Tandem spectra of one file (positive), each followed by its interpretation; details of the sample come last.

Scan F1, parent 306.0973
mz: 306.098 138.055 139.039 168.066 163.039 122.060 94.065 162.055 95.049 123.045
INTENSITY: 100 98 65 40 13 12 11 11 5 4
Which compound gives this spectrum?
Likely formula C15H15NO6 ([M+H]+, ion C15H16NO6+). (p = 0.98). RT 4.7 min.
Candidates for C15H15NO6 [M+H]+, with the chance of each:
Nc1c(O)cc(C2Oc3cc(O)cc(O)c3CC2O)cc1O 0.15
Nc1cc(C2Oc3cc(O)cc(O)c3CC2O)cc(O)c1O (in silico) 0.04
not listed 0.81
Peak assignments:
306.098 = C15H16NO6+ precursor
168.066 = C8H10NO3+
163.039 = C9H7O3+
162.055 = C9H8NO2+
139.039 = C7H7O3+
138.055 = C7H8NO2+
123.045 = C7H7O2+
122.060 = C7H8NO+
95.049 = C6H7O+
94.065 = C6H8N+

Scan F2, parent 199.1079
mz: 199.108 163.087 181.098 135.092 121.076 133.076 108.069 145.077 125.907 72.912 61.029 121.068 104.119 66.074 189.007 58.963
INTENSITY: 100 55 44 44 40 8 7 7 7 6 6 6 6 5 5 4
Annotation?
Likely formula C9H14N2O3 ([M+H]+, ion C9H15N2O3+). Likely class: Diazines. (p = 0.95). RT 4.8 min.
Candidates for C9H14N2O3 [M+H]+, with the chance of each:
2-Methyl-3-(2',3',4'-trihydroxybutyl)pyrazine, Cc1nccnc1CC(O)C(O)CO 0.26
4-(6-methylpyrazin-2-yl)butane-1,2,3-triol, Cc1cncc(CC(O)C(O)CO)n1 0.22
not listed 0.52
Peak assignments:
199.108 = C9H15N2O3+ precursor
181.098 = C9H13N2O2+ (H2O lost)
163.087 = C9H11N2O+ (2 H2O lost)
145.077 = C9H9N2+ (3 H2O lost)
135.092 = C8H11N2+ (CH2O2 + H2O lost)
133.076 = C8H9N2+ (CH6O3 lost)
121.076 = C7H9N2+ (C2H6O3 lost)
108.069 = C6H8N2+•
61.029 = C2H5O2+

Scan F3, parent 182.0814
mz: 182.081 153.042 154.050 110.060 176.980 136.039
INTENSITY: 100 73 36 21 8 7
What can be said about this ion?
Likely formula C9H11NO3 ([M+H]+, ion C9H12NO3+). Likely class: Benzene and substituted derivatives. (p = 0.99). RT 5.0 min.
Peak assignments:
182.081 = C9H12NO3+ precursor
154.050 = C7H8NO3+ (C2H4 lost)
153.042 = C7H7NO3+•
136.039 = C7H6NO2+ (C2H6O lost)
110.060 = C6H8NO+ (C3H4O2 lost)

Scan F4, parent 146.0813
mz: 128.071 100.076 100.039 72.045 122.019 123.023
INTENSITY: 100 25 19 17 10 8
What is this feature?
Likely formula C6H11NO3 ([M+H]+, ion C6H12NO3+). (p = 0.97). RT 4.5 min.
Peak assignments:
128.071 = C6H10NO2+ (H2O lost)
100.076 = C5H10NO+ (CH2O2 lost)
100.039 = C4H6NO2+ (C2H6O lost)
72.045 = C3H6NO+ (C3H6O2 lost)

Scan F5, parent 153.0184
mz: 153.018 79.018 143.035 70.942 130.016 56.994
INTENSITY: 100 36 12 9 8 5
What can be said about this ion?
Gallic acid, O=C(O)c1cc(O)c(O)c(O)c1 or a close isomer (C7H6O5, [M+H-H2O]+). (p = 0.93). RT 5.7 min.
Candidates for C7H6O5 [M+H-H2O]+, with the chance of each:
Gallic acid, O=C(O)c1cc(O)c(O)c(O)c1 0.46
not listed 0.54
Peak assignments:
153.018 = C7H5O4+ precursor
79.018 = C5H3O+ (C2H2O3 lost)

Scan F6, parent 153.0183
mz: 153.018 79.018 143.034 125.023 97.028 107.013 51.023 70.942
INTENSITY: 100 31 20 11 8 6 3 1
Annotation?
[M+H-H2O]+ of C7H6O5: Gallic acid, O=C(O)c1cc(O)c(O)c(O)c1. Likely class: Benzene and substituted derivatives. (p = 0.98). RT 4.6 min.
Candidates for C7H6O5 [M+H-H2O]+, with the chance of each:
Gallic acid, O=C(O)c1cc(O)c(O)c(O)c1 0.98
not listed 0.02
Peak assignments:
153.018 = C7H5O4+ precursor
125.023 = C6H5O3+ (CO lost)
97.028 = C5H5O2+ (C2O2 lost)
79.018 = C5H3O+ (C2H2O3 lost)
51.023 = C4H3+

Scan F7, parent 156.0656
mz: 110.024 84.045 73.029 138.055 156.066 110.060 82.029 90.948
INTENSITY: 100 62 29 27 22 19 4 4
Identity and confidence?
Likely formula C7H9NO3 ([M+H]+, ion C7H10NO3+). (p = 0.87). RT 5.1 min.
Peak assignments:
156.066 = C7H10NO3+ precursor
138.055 = C7H8NO2+ (H2O lost)
110.060 = C6H8NO+ (CH2O2 lost)
110.024 = C5H4NO2+ (C2H6O lost)
84.045 = C4H6NO+ (C3H4O2 lost)
82.029 = C4H4NO+ (C3H6O2 lost)
73.029 = C3H5O2+ (C4H5NO lost)

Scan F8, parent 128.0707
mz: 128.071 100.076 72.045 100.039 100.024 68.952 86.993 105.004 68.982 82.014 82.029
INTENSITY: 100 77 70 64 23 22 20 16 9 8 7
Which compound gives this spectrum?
Composition C6H10NO2+; not identified further. (p = 1.00). RT 4.4 min.
Candidates, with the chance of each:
N-Ethylsuccinimide, CCN1C(=O)CCC1=O as [M+H]+ 0.30
4-(ethylamino)-4-oxobutanoic acid, CCNC(=O)CCC(=O)O as [M+H-H2O]+ (in silico) 0.04
not listed 0.66
Peak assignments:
128.071 = C6H10NO2+ precursor
100.076 = C5H10NO+ (CO lost)
100.039 = C4H6NO2+ (C2H4 lost)
82.029 = C4H4NO+ (C2H6O lost)
72.045 = C3H6NO+ (C3H4O lost)

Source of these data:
Organism or sample type: Camellia sinensis
Instrument: Thermo Q-Exactive Focus
Time: 1 years storage
Factory: Anhui Huangshan Juhuite Tea Co. Ltd
Material: dark tea leaves
Treatment: Keemum an tea
Title: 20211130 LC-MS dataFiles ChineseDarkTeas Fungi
